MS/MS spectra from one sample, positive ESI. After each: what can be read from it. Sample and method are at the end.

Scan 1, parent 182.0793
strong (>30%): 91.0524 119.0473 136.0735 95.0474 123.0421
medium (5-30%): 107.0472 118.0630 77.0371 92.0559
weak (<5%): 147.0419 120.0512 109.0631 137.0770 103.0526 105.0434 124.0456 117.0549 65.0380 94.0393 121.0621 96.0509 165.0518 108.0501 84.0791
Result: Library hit: Tyrosine; C9H11NO3; [M+H]+; NC(Cc1ccc(O)cc1)C(=O)O. Retention time: 20 s.
Peak formulas, by exact mass: 65.0380 C5H5+ | 77.0371 C6H5+ phenyl | 91.0524 C7H7+ benzyl/tropylium | 95.0474 C6H7O+ (piece *c1ccc(O)cc1) | 103.0526 C8H7+ loss of CH5NO3 | 107.0472 C7H7O+ hydroxybenzyl | 109.0631 C7H9O+ (piece *Cc1ccc(O)cc1) | 117.0549 C5H9O3+ loss of C4H3N | 118.0630 C8H8N+ loss of CH2O2 + H2O | 119.0473 C8H7O+ loss of CH5NO2 | 121.0621 C8H9O+ loss of CH3NO2 | 123.0421 C7H7O2+ loss of C2H5NO | 136.0735 C8H10NO+ tyrosine immonium | 147.0419 C9H7O2+ loss of H2O + NH3 | 165.0518 C9H9O3+ loss of NH3

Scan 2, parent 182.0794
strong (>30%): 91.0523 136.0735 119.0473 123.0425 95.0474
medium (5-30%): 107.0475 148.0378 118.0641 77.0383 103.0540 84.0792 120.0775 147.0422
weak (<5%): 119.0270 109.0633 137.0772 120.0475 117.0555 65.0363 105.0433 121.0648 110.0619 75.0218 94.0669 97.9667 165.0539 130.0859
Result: C9H11NO3, seen as [M+H]+. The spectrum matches Tyrosine, c1(CC(N)C(=O)O)ccc(O)cc1 (MSI level 2). Retention time: 23 s.
Peak formulas, by exact mass: 77.0383 C6H5+ phenyl | 91.0523 C7H7+ benzyl/tropylium | 95.0474 C6H7O+ (piece *c1ccc(O)cc1) | 103.0540 C8H7+ loss of CH5NO3 | 107.0475 C7H7O+ hydroxybenzyl | 109.0633 C7H9O+ (piece *Cc1ccc(O)cc1) | 118.0641 C8H8N+ loss of CH2O2 + H2O | 119.0473 C8H7O+ loss of CH5NO2 | 121.0648 C8H9O+ loss of CH3NO2 | 123.0425 C7H7O2+ loss of C2H5NO | 136.0735 C8H10NO+ tyrosine immonium | 147.0422 C9H7O2+ loss of H2O + NH3 | 165.0539 C9H9O3+ loss of NH3

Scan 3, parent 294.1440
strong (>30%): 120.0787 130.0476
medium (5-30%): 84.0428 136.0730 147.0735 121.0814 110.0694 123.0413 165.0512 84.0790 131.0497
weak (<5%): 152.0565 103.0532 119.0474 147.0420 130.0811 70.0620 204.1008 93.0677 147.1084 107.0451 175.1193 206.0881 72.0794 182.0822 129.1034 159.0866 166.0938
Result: Tentative: Phe-Gln (C14H19N3O4, [M+H]+), NC(=O)CCC(NC(=O)C(N)Cc1ccccc1)C(=O)O, or a close isomer. Retention time: 29 s.
Peak formulas, by exact mass: 84.0428 C4H6NO+ | 130.0476 C5H8NO3+ | 136.0730 C8H10NO+ | 147.0735 C5H11N2O3+

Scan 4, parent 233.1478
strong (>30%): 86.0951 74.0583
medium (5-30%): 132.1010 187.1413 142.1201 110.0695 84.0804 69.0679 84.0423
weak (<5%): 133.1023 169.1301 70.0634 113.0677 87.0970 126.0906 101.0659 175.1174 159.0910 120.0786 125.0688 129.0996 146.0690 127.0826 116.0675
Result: Ion C10H21N2O4+, likely [M+H]+ of C10H20N2O4; structure open. Estimated probability 0.99. Retention time: 35 s.
Candidates for C10H20N2O4 [M+H]+, with the chance of each: Thr-Ile, CCC(C)C(NC(=O)C(N)C(C)O)C(=O)O 19% | Threonylleucine, CC(C)CC(NC(=O)C(N)C(C)O)C(=O)O 6% | other 75%
Peak formulas, by exact mass: 69.0679 C5H9+ | 70.0634 C4H8N+ | 74.0583 C3H8NO+ | 84.0423 C4H6NO+ | 84.0804 C5H10N+ | 86.0951 C5H12N+ | 132.1010 C6H14NO2+ | 142.1201 C8H16NO+ loss of C2H5NO3 | 187.1413 C9H19N2O2+ loss of CH2O2

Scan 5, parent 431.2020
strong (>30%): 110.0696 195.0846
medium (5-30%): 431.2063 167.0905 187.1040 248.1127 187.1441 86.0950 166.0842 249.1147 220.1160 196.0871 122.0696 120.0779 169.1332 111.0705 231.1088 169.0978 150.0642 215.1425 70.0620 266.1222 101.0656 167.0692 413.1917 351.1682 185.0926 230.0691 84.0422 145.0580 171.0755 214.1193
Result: Ion C20H27N6O5+, likely [M+H]+ of C20H26N6O5; structure open. Estimated probability 0.91. Retention time: 47 s.
Candidates for C20H26N6O5 [M+H]+, with the chance of each: CC(NC(=O)CNC(=O)C(N)Cc1cnc[nH]1)C(=O)NC(Cc1ccccc1)C(=O)O (in silico) 19% | other 81%
Peak formulas, by exact mass: 86.0950 C5H12N+ | 110.0696 C5H8N3+ | 122.0696 C6H8N3+ | 150.0642 C7H8N3O+ | 166.0842 C9H12NO2+ | 167.0692 C9H11O3+ | 169.1332 C9H17N2O+ | 171.0755 C7H11N2O3+ | 187.1441 C9H19N2O2+ | 195.0846 C8H11N4O2+ | 215.1425 C15H19O+ | 230.0691 C15H8N3+ | 248.1127 C11H14N5O2+ | 249.1147 C8H17N4O5+ | 266.1222 C11H16N5O3+ | 413.1917 C20H25N6O4+ loss of H2O

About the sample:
Organism: Mus musculus
MS platform: maXis
Extract: 50% methanol
Time: day 15
Treatment: Salmonella infection
Health: unhealthy (Salmonella infected)
Material: feces
Sex: male
Method: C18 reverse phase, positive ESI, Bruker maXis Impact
Title: SEED - Mouse Fecal Samples
Tags: mouse, fecal, CMI, SEED
